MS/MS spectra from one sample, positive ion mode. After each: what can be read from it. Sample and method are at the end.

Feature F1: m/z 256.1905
1. 221.153 | 36.0 C14H21O2+ (H2O + NH3 lost)
2. 203.143 | 76.4 C14H19O+ (2 H2O + NH3 lost)
3. 185.132 | 77.0 C14H17+ (H9NO3 lost)
4. 175.148 | 53.9 C13H19+ (CH7NO3 lost)
5. 161.132 | 100.0 C12H17+ (C2H9NO3 lost)
6. 151.112 | 37.5 C10H15O+
7. 149.096 | 43.2
8. 147.117 | 32.5 C11H15+
9. 137.096 | 27.4 C9H13O+
10. 133.101 | 69.6 C10H13+
11. 131.086 | 30.3 C10H11+
12. 123.080 | 27.7 C8H11O+
13. 121.101 | 32.2 C9H13+
14. 119.085 | 78.7 C9H11+
15. 109.101 | 42.5 C8H13+
16. 107.085 | 47.3 C8H11+
17. 93.070 | 38.5 C7H9+
18. 71.049 | 64.9 C4H7O+
Annotation: The ion is C14H26NO3+. Eluted at 2.6 min.

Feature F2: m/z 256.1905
1. 133.101 | 30.1 C10H13+
2. 131.086 | 28.2 C10H11+
3. 123.080 | 22.8 C8H11O+
4. 119.085 | 70.0 C9H11+
5. 117.069 | 23.4 C9H9+
6. 109.101 | 33.5 C8H13+
7. 107.085 | 48.2 C8H11+
8. 105.070 | 74.5 C8H9+
9. 95.086 | 43.2 C7H11+
10. 93.070 | 89.3 C7H9+
11. 91.054 | 81.5 C7H7+
12. 81.070 | 83.4 C6H9+
13. 79.054 | 73.3 C6H7+
14. 71.049 | 30.1 C4H7O+
15. 69.070 | 36.1 C5H9+
16. 67.054 | 100.0 C5H7+
17. 57.034 | 34.2 C3H5O+
18. 55.054 | 39.9 C4H7+
Annotation: Likely formula C14H22O3 ([M+NH4]+, ion C14H26NO3+). Eluted at 2.6 min.

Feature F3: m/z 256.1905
1. 185.132 | 60.1 C14H17+ (H9NO3 lost)
2. 161.132 | 96.6 C12H17+ (C2H9NO3 lost)
3. 133.101 | 81.2 C10H13+
4. 123.080 | 40.4 C8H11O+
5. 121.101 | 35.8 C9H13+
6. 119.085 | 100.0 C9H11+
7. 109.101 | 54.9 C8H13+
8. 109.065 | 36.8 C7H9O+
9. 107.085 | 68.6 C8H11+
10. 105.070 | 59.1 C8H9+
11. 93.070 | 75.0 C7H9+
12. 91.054 | 44.6 C7H7+
13. 81.070 | 47.5 C6H9+
14. 79.054 | 40.4 C6H7+
15. 71.049 | 77.6 C4H7O+
16. 69.070 | 40.4 C5H9+
17. 67.054 | 54.5 C5H7+
18. 57.034 | 39.7 C3H5O+
Annotation: The ion is C14H26NO3+. Eluted at 2.6 min.

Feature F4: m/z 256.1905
1. 221.152 | 46.6 C14H21O2+ (H2O + NH3 lost)
2. 203.143 | 81.0 C14H19O+ (2 H2O + NH3 lost)
3. 185.132 | 88.2 C14H17+ (H9NO3 lost)
4. 175.148 | 44.4 C13H19+ (CH7NO3 lost)
5. 161.132 | 100.0 C12H17+ (C2H9NO3 lost)
6. 151.111 | 43.9 C10H15O+
7. 149.096 | 31.4
8. 147.116 | 29.8 C11H15+
9. 135.081 | 33.9 C9H11O+
10. 133.101 | 58.9 C10H13+
11. 131.085 | 35.3 C10H11+
12. 121.101 | 30.8 C9H13+
13. 119.086 | 62.5 C9H11+
14. 109.101 | 35.0 C8H13+
15. 107.085 | 35.3 C8H11+
16. 105.070 | 28.4 C8H9+
17. 81.070 | 27.2 C6H9+
18. 71.049 | 58.0 C4H7O+
Annotation: The ion is C14H26NO3+. Eluted at 2.6 min.

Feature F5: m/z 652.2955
1. 235.113 | 15.9 C17H15O+
2. 211.112 | 12.4 C15H15O+
3. 209.095 | 11.4 C15H13O+
4. 197.096 | 17.4 C14H13O+
5. 187.075 | 12.7 C12H11O2+
6. 185.096 | 12.2 C13H13O+
7. 175.076 | 14.1 C11H11O2+
8. 161.060 | 100.0 C10H9O2+
9. 159.080 | 14.2 C11H11O+
10. 147.080 | 14.5 C10H11O+
11. 145.101 | 11.6 C11H13+
12. 133.065 | 31.5 C9H9O+
13. 119.086 | 12.0 C9H11+
14. 105.070 | 36.4 C8H9+
15. 97.028 | 16.9 C5H5O2+
16. 95.049 | 32.4 C6H7O+
17. 95.013 | 40.0 C5H3O2+
18. 81.033 | 16.3 C5H5O+
Annotation: Likely formula C32H42O13 ([M+NH4]+, ion C32H46NO13+). Eluted at 3.3 min.

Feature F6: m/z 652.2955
1. 169.102 | 18.3 C13H13+
2. 161.059 | 45.5 C10H9O2+
3. 155.085 | 17.9 C12H11+
4. 145.064 | 15.6 C10H9O+
5. 133.065 | 35.6 C9H9O+
6. 131.085 | 15.1 C10H11+
7. 129.070 | 17.8 C10H9+
8. 119.085 | 27.9 C9H11+
9. 117.070 | 15.1 C9H9+
10. 105.070 | 100.0 C8H9+
11. 95.049 | 40.2 C6H7O+
12. 95.013 | 58.6 C5H3O2+
13. 93.070 | 17.7 C7H9+
14. 91.054 | 37.3 C7H7+
15. 81.033 | 28.3 C5H5O+
16. 79.054 | 33.1 C6H7+
17. 69.033 | 16.8 C4H5O+
18. 67.054 | 23.4 C5H7+
Annotation: Likely formula C32H42O13 ([M+NH4]+, ion C32H46NO13+). Eluted at 3.3 min.

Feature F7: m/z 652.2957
1. 409.200 | 22.1 C25H29O5+
2. 391.192 | 10.2
3. 359.183 | 8.7
4. 281.117 | 5.2 C18H17O3+
5. 237.127 | 9.5 C17H17O+
6. 235.112 | 8.5 C17H15O+
7. 215.106 | 9.0 C14H15O2+
8. 197.096 | 10.4 C14H13O+
9. 187.076 | 12.6 C12H11O2+
10. 175.076 | 14.2 C11H11O2+
11. 161.059 | 100.0 C10H9O2+
12. 147.081 | 9.0 C10H11O+
13. 135.081 | 5.3 C9H11O+
14. 133.065 | 14.1 C9H9O+
15. 97.028 | 10.7 C5H5O2+
16. 95.049 | 18.1 C6H7O+
17. 95.013 | 20.7 C5H3O2+
18. 81.033 | 9.5 C5H5O+
Annotation: Likely formula C32H42O13 ([M+NH4]+, ion C32H46NO13+). Eluted at 3.3 min.

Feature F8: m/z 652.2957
1. 237.127 | 7.5 C17H17O+
2. 211.111 | 14.0 C15H15O+
3. 197.096 | 16.6 C14H13O+
4. 187.075 | 7.9 C12H11O2+
5. 175.075 | 16.4 C11H11O2+
6. 161.060 | 100.0 C10H9O2+
7. 159.080 | 18.3 C11H11O+
8. 157.100 | 10.6
9. 147.080 | 12.7 C10H11O+
10. 145.064 | 7.2 C10H9O+
11. 133.065 | 23.3 C9H9O+
12. 119.086 | 16.9 C9H11+
13. 105.070 | 25.2 C8H9+
14. 97.028 | 13.6 C5H5O2+
15. 95.049 | 26.9 C6H7O+
16. 95.013 | 30.7 C5H3O2+
17. 81.033 | 13.3 C5H5O+
18. 79.054 | 7.1 C6H7+
Annotation: Likely formula C32H42O13 ([M+NH4]+, ion C32H46NO13+). Eluted at 3.3 min.

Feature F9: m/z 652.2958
1. 195.081 | 12.9
2. 161.059 | 43.6 C10H9O2+
3. 145.065 | 18.4 C10H9O+
4. 143.085 | 20.0 C11H11+
5. 133.065 | 31.5 C9H9O+
6. 131.085 | 11.2 C10H11+
7. 129.070 | 15.4 C10H9+
8. 119.086 | 36.9 C9H11+
9. 107.049 | 10.9 C7H7O+
10. 105.070 | 100.0 C8H9+
11. 95.049 | 39.8 C6H7O+
12. 95.013 | 76.6 C5H3O2+
13. 93.070 | 10.3 C7H9+
14. 91.054 | 42.0 C7H7+
15. 81.034 | 30.8 C5H5O+
16. 79.054 | 38.8 C6H7+
17. 69.034 | 10.5 C4H5O+
18. 67.054 | 28.3 C5H7+
Annotation: Likely formula C32H42O13 ([M+NH4]+, ion C32H46NO13+). Eluted at 3.3 min.

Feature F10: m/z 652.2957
1. 409.201 | 32.1 C25H29O5+
2. 391.190 | 7.3
3. 263.108 | 5.9
4. 243.101 | 5.9 C15H15O3+
5. 215.106 | 5.8 C14H15O2+
6. 209.097 | 5.5 C15H13O+
7. 197.096 | 14.1 C14H13O+
8. 187.076 | 13.6 C12H11O2+
9. 175.075 | 22.9 C11H11O2+
10. 161.060 | 100.0 C10H9O2+
11. 159.081 | 7.9 C11H11O+
12. 149.096 | 5.4 C10H13O+
13. 133.065 | 8.5 C9H9O+
14. 121.101 | 6.4 C9H13+
15. 97.029 | 6.9 C5H5O2+
16. 95.049 | 25.8 C6H7O+
17. 95.013 | 16.7 C5H3O2+
18. 81.033 | 5.9 C5H5O+
Annotation: Likely formula C32H42O13 ([M+NH4]+, ion C32H46NO13+). Eluted at 3.3 min.

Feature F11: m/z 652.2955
1. 263.105 | 7.3
2. 235.112 | 7.1 C17H15O+
3. 197.096 | 18.2 C14H13O+
4. 187.074 | 6.9
5. 185.096 | 7.0 C13H13O+
6. 175.075 | 8.7 C11H11O2+
7. 161.059 | 100.0 C10H9O2+
8. 159.081 | 8.7 C11H11O+
9. 147.080 | 14.7 C10H11O+
10. 133.101 | 8.8 C10H13+
11. 133.065 | 24.5 C9H9O+
12. 119.085 | 9.1 C9H11+
13. 107.086 | 7.1 C8H11+
14. 105.070 | 28.3 C8H9+
15. 97.029 | 6.5 C5H5O2+
16. 95.049 | 30.9 C6H7O+
17. 95.013 | 35.1 C5H3O2+
18. 81.034 | 18.4 C5H5O+
Annotation: Likely formula C32H42O13 ([M+NH4]+, ion C32H46NO13+). Eluted at 3.3 min.

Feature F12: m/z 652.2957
1. 501.873 | 6.2
2. 409.200 | 9.8 C25H29O5+
3. 331.133 | 6.5 C22H19O3+
4. 304.253 | 8.5
5. 281.118 | 6.1
6. 225.090 | 6.2 C15H13O2+
7. 215.106 | 6.4 C14H15O2+
8. 197.096 | 10.4 C14H13O+
9. 187.074 | 10.3 C12H11O2+
10. 175.075 | 8.4 C11H11O2+
11. 161.060 | 100.0 C10H9O2+
12. 159.080 | 6.7 C11H11O+
13. 149.096 | 6.8 C10H13O+
14. 135.081 | 6.4 C9H11O+
15. 107.085 | 6.6 C8H11+
16. 105.069 | 8.2 C8H9+
17. 95.049 | 10.4 C6H7O+
18. 95.013 | 12.3 C5H3O2+
Annotation: Likely formula C32H42O13 ([M+NH4]+, ion C32H46NO13+). Eluted at 3.3 min.

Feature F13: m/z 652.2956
1. 566.913 | 6.8
2. 490.728 | 5.6
3. 409.202 | 30.5
4. 304.254 | 9.5
5. 281.117 | 6.4 C18H17O3+
6. 243.100 | 5.8
7. 239.109 | 6.6
8. 197.096 | 11.6 C14H13O+
9. 187.075 | 6.7 C12H11O2+
10. 175.076 | 9.1 C11H11O2+
11. 163.076 | 7.0 C10H11O2+
12. 161.059 | 100.0 C10H9O2+
13. 153.091 | 6.9 C9H13O2+
14. 133.065 | 12.0 C9H9O+
15. 105.070 | 8.4 C8H9+
16. 97.029 | 6.1 C5H5O2+
17. 95.049 | 9.7 C6H7O+
18. 95.013 | 22.5 C5H3O2+
Annotation: Likely formula C32H42O13 ([M+NH4]+, ion C32H46NO13+). Eluted at 3.3 min.
Chance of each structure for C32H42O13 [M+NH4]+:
  Obacunone 17-glucoside, CC1(C)OC(=O)C=CC2(C)C1CC(=O)C1(C)C2CCC(C)(C(OC2OC(CO)C(O)C(O)C2O)c2ccoc2)C12OC2C(=O)O: 0.17
  something else: 0.83

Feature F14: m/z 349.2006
1. 313.180 | 9.8 C20H25O3+ (2 H2O lost)
2. 295.168 | 24.5 C20H23O2+ (3 H2O lost)
3. 277.159 | 7.4 C20H21O+ (H8O4 lost)
4. 267.174 | 7.1 C19H23O+ (CH6O4 lost)
5. 227.106 | 25.8
6. 225.127 | 8.8
7. 223.112 | 8.1
8. 211.112 | 7.7
9. 209.096 | 65.8
10. 199.112 | 26.7 C14H15O+
11. 173.097 | 17.2 C12H13O+
12. 159.081 | 8.1 C11H11O+
13. 151.075 | 100.0 C9H11O2+
14. 147.080 | 12.2 C10H11O+
15. 135.081 | 13.7 C9H11O+
16. 133.065 | 9.6 C9H9O+
17. 119.086 | 7.5 C9H11+
18. 109.065 | 21.1 C7H9O+
Annotation: Likely formula C20H28O5 ([M+H]+, ion C20H29O5+). Eluted at 3.4 min.

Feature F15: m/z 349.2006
1. 209.096 | 91.1
2. 181.101 | 21.4 C14H13+
3. 166.077 | 32.9 C13H10+•
4. 165.070 | 31.2 C13H9+
5. 155.086 | 19.3 C12H11+
6. 145.101 | 22.6 C11H13+
7. 143.085 | 31.2 C11H11+
8. 135.080 | 27.5 C9H11O+
9. 133.065 | 20.2 C9H9O+
10. 129.070 | 19.4 C10H9+
11. 121.065 | 23.9 C8H9O+
12. 119.085 | 27.0 C9H11+
13. 117.070 | 26.3 C9H9+
14. 109.065 | 100.0 C7H9O+
15. 105.070 | 50.1 C8H9+
16. 93.070 | 22.4 C7H9+
17. 91.054 | 58.2 C7H7+
18. 79.054 | 32.0 C6H7+
Annotation: Likely formula C20H28O5 ([M+H]+, ion C20H29O5+). Eluted at 3.4 min.

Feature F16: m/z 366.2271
1. 313.180 | 17.4 C20H25O3+ (2 H2O + NH3 lost)
2. 295.169 | 36.3 C20H23O2+ (H9NO3 lost)
3. 285.184 | 9.9 C19H25O2+ (CH7NO3 lost)
4. 277.158 | 9.2 C20H21O+ (H11NO4 lost)
5. 267.174 | 8.3 C19H23O+ (CH9NO4 lost)
6. 227.106 | 26.4
7. 225.127 | 6.4
8. 223.112 | 5.9
9. 211.113 | 8.6
10. 209.096 | 60.1
11. 199.112 | 23.0 C14H15O+
12. 197.096 | 3.8
13. 181.101 | 7.3 C14H13+
14. 173.097 | 14.8 C12H13O+
15. 161.096 | 3.9
16. 151.075 | 100.0 C9H11O2+
17. 135.080 | 9.9 C9H11O+
18. 109.065 | 14.8 C7H9O+
Annotation: Likely formula C20H28O5 ([M+NH4]+, ion C20H32NO5+). Eluted at 3.4 min.

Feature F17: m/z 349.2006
1. 313.179 | 10.7 C20H25O3+ (2 H2O lost)
2. 295.169 | 27.5 C20H23O2+ (3 H2O lost)
3. 285.184 | 7.1 C19H25O2+ (CH2O2 + H2O lost)
4. 267.174 | 7.9 C19H23O+ (CH6O4 lost)
5. 227.106 | 29.2
6. 225.127 | 8.1
7. 223.111 | 7.1
8. 211.111 | 7.8
9. 209.096 | 64.6
10. 199.111 | 25.5 C14H15O+
11. 181.101 | 7.0 C14H13+
12. 173.096 | 14.7 C12H13O+
13. 151.075 | 100.0 C9H11O2+
14. 147.080 | 9.1 C10H11O+
15. 135.080 | 12.8 C9H11O+
16. 133.065 | 7.5 C9H9O+
17. 109.065 | 25.1 C7H9O+
18. 71.049 | 7.0 C4H7O+
Annotation: Likely formula C20H28O5 ([M+H]+, ion C20H29O5+). Eluted at 3.5 min.

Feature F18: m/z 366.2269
1. 313.179 | 21.1 C20H25O3+ (2 H2O + NH3 lost)
2. 295.169 | 37.3 C20H23O2+ (H9NO3 lost)
3. 285.185 | 8.3 C19H25O2+ (CH7NO3 lost)
4. 277.158 | 8.2 C20H21O+ (H11NO4 lost)
5. 267.175 | 9.5 C19H23O+ (CH9NO4 lost)
6. 227.106 | 32.3
7. 225.127 | 7.9
8. 211.111 | 7.6
9. 209.096 | 60.3
10. 199.112 | 25.9 C14H15O+
11. 197.096 | 7.2 C14H13O+
12. 173.096 | 15.2 C12H13O+
13. 159.081 | 6.8 C11H11O+
14. 151.075 | 100.0 C9H11O2+
15. 147.080 | 8.1 C10H11O+
16. 135.080 | 13.4 C9H11O+
17. 109.065 | 18.9 C7H9O+
18. 71.049 | 6.9 C4H7O+
Annotation: Likely formula C20H28O5 ([M+NH4]+, ion C20H32NO5+). Eluted at 3.5 min.

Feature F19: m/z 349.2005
1. 209.096 | 97.8
2. 181.101 | 22.4 C14H13+
3. 166.078 | 33.6 C13H10+•
4. 165.070 | 34.8 C13H9+
5. 159.080 | 19.5 C11H11O+
6. 155.085 | 18.3 C12H11+
7. 143.086 | 27.9 C11H11+
8. 135.080 | 20.7 C9H11O+
9. 131.085 | 18.4 C10H11+
10. 129.070 | 20.7 C10H9+
11. 121.065 | 22.4 C8H9O+
12. 119.085 | 25.6 C9H11+
13. 117.070 | 25.5 C9H9+
14. 109.065 | 100.0 C7H9O+
15. 105.070 | 54.5 C8H9+
16. 93.070 | 21.4 C7H9+
17. 91.054 | 58.1 C7H7+
18. 79.054 | 34.2 C6H7+
Annotation: Likely formula C20H28O5 ([M+H]+, ion C20H29O5+). Eluted at 3.5 min.

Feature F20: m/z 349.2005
1. 313.180 | 9.7 C20H25O3+ (2 H2O lost)
2. 295.169 | 25.0 C20H23O2+ (3 H2O lost)
3. 285.185 | 6.8 C19H25O2+ (CH2O2 + H2O lost)
4. 267.174 | 8.6 C19H23O+ (CH6O4 lost)
5. 227.106 | 28.0
6. 225.127 | 7.6
7. 223.111 | 6.8
8. 211.112 | 6.9
9. 209.096 | 65.5
10. 199.111 | 25.9 C14H15O+
11. 181.101 | 7.4 C14H13+
12. 173.096 | 15.5 C12H13O+
13. 161.096 | 6.9 C11H13O+
14. 151.075 | 100.0 C9H11O2+
15. 147.080 | 9.4 C10H11O+
16. 135.080 | 12.0 C9H11O+
17. 133.065 | 7.7 C9H9O+
18. 109.065 | 26.0 C7H9O+
Annotation: Likely formula C20H28O5 ([M+H]+, ion C20H29O5+). Eluted at 3.5 min.

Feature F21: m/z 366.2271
1. 313.179 | 21.3 C20H25O3+ (2 H2O + NH3 lost)
2. 295.169 | 41.4 C20H23O2+ (H9NO3 lost)
3. 285.184 | 10.0 C19H25O2+ (CH7NO3 lost)
4. 277.158 | 8.9 C20H21O+ (H11NO4 lost)
5. 267.174 | 10.7 C19H23O+ (CH9NO4 lost)
6. 227.106 | 30.0
7. 225.127 | 8.4
8. 223.111 | 6.6
9. 211.112 | 6.2
10. 209.096 | 61.3
11. 199.112 | 27.7 C14H15O+
12. 173.096 | 15.2 C12H13O+
13. 151.075 | 100.0 C9H11O2+
14. 147.080 | 7.9 C10H11O+
15. 135.080 | 9.7 C9H11O+
16. 133.064 | 5.3 C9H9O+
17. 109.065 | 17.5 C7H9O+
18. 71.049 | 5.5 C4H7O+
Annotation: Likely formula C20H28O5 ([M+NH4]+, ion C20H32NO5+). Eluted at 3.5 min.

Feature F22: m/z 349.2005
1. 313.179 | 8.2 C20H25O3+ (2 H2O lost)
2. 295.169 | 23.9 C20H23O2+ (3 H2O lost)
3. 267.175 | 6.8 C19H23O+ (CH6O4 lost)
4. 227.106 | 27.2
5. 225.127 | 6.9
6. 223.112 | 6.6
7. 211.112 | 7.7
8. 209.096 | 64.6
9. 199.112 | 25.3 C14H15O+
10. 181.101 | 7.1 C14H13+
11. 173.096 | 15.3 C12H13O+
12. 161.096 | 6.8 C11H13O+
13. 159.080 | 6.7 C11H11O+
14. 151.075 | 100.0 C9H11O2+
15. 147.080 | 9.4 C10H11O+
16. 135.080 | 13.0 C9H11O+
17. 133.065 | 7.6 C9H9O+
18. 109.065 | 28.3 C7H9O+
Annotation: Likely formula C20H28O5 ([M+H]+, ion C20H29O5+). Eluted at 3.5 min.

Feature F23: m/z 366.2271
1. 313.179 | 20.7 C20H25O3+ (2 H2O + NH3 lost)
2. 295.169 | 41.5 C20H23O2+ (H9NO3 lost)
3. 285.186 | 9.5 C19H25O2+ (CH7NO3 lost)
4. 277.160 | 9.7 C20H21O+ (H11NO4 lost)
5. 267.174 | 11.0 C19H23O+ (CH9NO4 lost)
6. 227.106 | 31.0
7. 225.127 | 7.8
8. 223.112 | 7.7
9. 211.112 | 7.7
10. 209.096 | 61.2
11. 199.112 | 25.4 C14H15O+
12. 197.096 | 6.9 C14H13O+
13. 187.111 | 6.8 C13H15O+
14. 173.096 | 17.4 C12H13O+
15. 151.075 | 100.0 C9H11O2+
16. 147.080 | 9.4 C10H11O+
17. 135.080 | 10.3 C9H11O+
18. 109.065 | 15.2 C7H9O+
Annotation: Likely formula C20H28O5 ([M+NH4]+, ion C20H32NO5+). Eluted at 3.5 min.

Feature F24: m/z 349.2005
1. 313.179 | 10.0 C20H25O3+ (2 H2O lost)
2. 295.169 | 29.1 C20H23O2+ (3 H2O lost)
3. 267.174 | 8.4 C19H23O+ (CH6O4 lost)
4. 227.106 | 29.7
5. 225.127 | 7.8
6. 223.112 | 7.4
7. 211.112 | 7.7
8. 209.096 | 68.1
9. 199.112 | 26.9 C14H15O+
10. 197.096 | 7.6
11. 181.101 | 7.0 C14H13+
12. 173.096 | 14.9 C12H13O+
13. 151.075 | 100.0 C9H11O2+
14. 147.080 | 10.0 C10H11O+
15. 135.080 | 12.2 C9H11O+
16. 133.065 | 7.2 C9H9O+
17. 109.065 | 24.7 C7H9O+
18. 71.049 | 7.6 C4H7O+
Annotation: Likely formula C20H28O5 ([M+H]+, ion C20H29O5+). Eluted at 3.5 min.

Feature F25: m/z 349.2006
1. 209.096 | 96.5
2. 181.101 | 21.9 C14H13+
3. 166.078 | 31.9 C13H10+•
4. 165.070 | 22.7 C13H9+
5. 155.085 | 19.2 C12H11+
6. 145.101 | 17.7 C11H13+
7. 143.086 | 25.8 C11H11+
8. 135.081 | 19.8 C9H11O+
9. 129.070 | 19.2 C10H9+
10. 121.064 | 23.7 C8H9O+
11. 119.085 | 25.1 C9H11+
12. 117.070 | 18.2 C9H9+
13. 115.054 | 16.9 C9H7+
14. 109.065 | 100.0 C7H9O+
15. 105.070 | 58.2 C8H9+
16. 93.070 | 22.9 C7H9+
17. 91.054 | 60.2 C7H7+
18. 79.054 | 30.2 C6H7+
Annotation: Likely formula C20H28O5 ([M+H]+, ion C20H29O5+). Eluted at 3.5 min.

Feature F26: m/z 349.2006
1. 313.179 | 9.0
2. 295.169 | 25.9 C20H23O2+ (3 H2O lost)
3. 267.174 | 8.2 C19H23O+ (CH6O4 lost)
4. 227.106 | 29.4
5. 225.127 | 8.0
6. 223.112 | 6.4
7. 211.111 | 7.1
8. 209.096 | 67.3
9. 199.112 | 21.7 C14H15O+
10. 181.101 | 6.4 C14H13+
11. 173.096 | 14.4 C12H13O+
12. 159.080 | 7.1 C11H11O+
13. 151.075 | 100.0 C9H11O2+
14. 147.080 | 8.2 C10H11O+
15. 135.080 | 10.4 C9H11O+
16. 133.064 | 6.9 C9H9O+
17. 109.065 | 24.1 C7H9O+
18. 71.049 | 6.5 C4H7O+
Annotation: Likely formula C20H28O5 ([M+H]+, ion C20H29O5+). Eluted at 3.5 min.

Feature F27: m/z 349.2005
1. 227.106 | 28.3
2. 209.096 | 95.5
3. 199.111 | 40.9 C14H15O+
4. 181.102 | 21.1 C14H13+
5. 173.096 | 21.2 C12H13O+
6. 171.117 | 8.5 C13H15+
7. 151.075 | 100.0 C9H11O2+
8. 147.080 | 11.8 C10H11O+
9. 145.100 | 10.7 C11H13+
10. 135.081 | 16.8 C9H11O+
11. 133.065 | 20.3 C9H9O+
12. 121.065 | 11.3 C8H9O+
13. 119.085 | 11.4 C9H11+
14. 109.065 | 77.4 C7H9O+
15. 105.070 | 9.2 C8H9+
16. 93.070 | 9.6 C7H9+
17. 91.054 | 8.8 C7H7+
18. 69.034 | 8.6 C4H5O+
Annotation: Likely formula C20H28O5 ([M+H]+, ion C20H29O5+). Eluted at 3.6 min.

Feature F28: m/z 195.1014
1. 195.101 | 100.0 C11H15O3+ (precursor)
2. 177.091 | 67.0 C11H13O2+ (H2O lost)
3. 163.075 | 41.5 C10H11O2+ (CH4O lost)
4. 157.011 | 37.5
5. 147.080 | 20.8 C10H11O+ (CH4O2 lost)
6. 139.112 | 17.8 C9H15O+ (C2O2 lost)
7. 135.080 | 29.7 C9H11O+ (C2H4O2 lost)
8. 119.085 | 18.6 C9H11+ (C2H4O3 lost)
9. 117.070 | 43.9 C9H9+ (C2H6O3 lost)
10. 115.054 | 19.3 C9H7+ (C2H8O3 lost)
11. 109.959 | 44.4
12. 107.086 | 50.0 C8H11+ (C3H4O3 lost)
13. 105.070 | 25.4 C8H9+ (C3H6O3 lost)
14. 91.054 | 89.6 C7H7+
15. 83.049 | 40.6 C5H7O+
16. 83.013 | 41.5 C4H3O2+
17. 79.054 | 47.0 C6H7+
18. 55.054 | 22.1 C4H7+
Annotation: The ion is C11H15O3+. Likely class: Pyrans. Eluted at 4.3 min.

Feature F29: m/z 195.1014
1. 195.101 | 100.0 C11H15O3+ (precursor)
2. 177.091 | 28.0 C11H13O2+ (H2O lost)
3. 166.995 | 2.5
4. 163.075 | 12.3 C10H11O2+ (CH4O lost)
5. 149.097 | 2.7 C10H13O+ (CH2O2 lost)
6. 147.080 | 3.4 C10H11O+ (CH4O2 lost)
7. 139.112 | 5.8 C9H15O+ (C2O2 lost)
8. 135.080 | 10.1 C9H11O+ (C2H4O2 lost)
9. 119.085 | 4.6 C9H11+ (C2H4O3 lost)
10. 117.070 | 4.5 C9H9+ (C2H6O3 lost)
11. 109.959 | 5.3
12. 109.102 | 2.7 C8H13+ (C3H2O3 lost)
13. 107.085 | 14.5 C8H11+ (C3H4O3 lost)
14. 105.070 | 2.8 C8H9+ (C3H6O3 lost)
15. 91.054 | 6.5 C7H7+
16. 83.049 | 10.1 C5H7O+
17. 83.013 | 5.4 C4H3O2+
18. 79.054 | 4.6 C6H7+
Annotation: The ion is C11H15O3+. Eluted at 4.3 min.

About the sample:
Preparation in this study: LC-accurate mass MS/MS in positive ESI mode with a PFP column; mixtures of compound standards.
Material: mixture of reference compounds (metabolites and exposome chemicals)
Run type: standard
Method: positive ESI, PFP column
Study: 2022 CASMI Contest - Raw Data
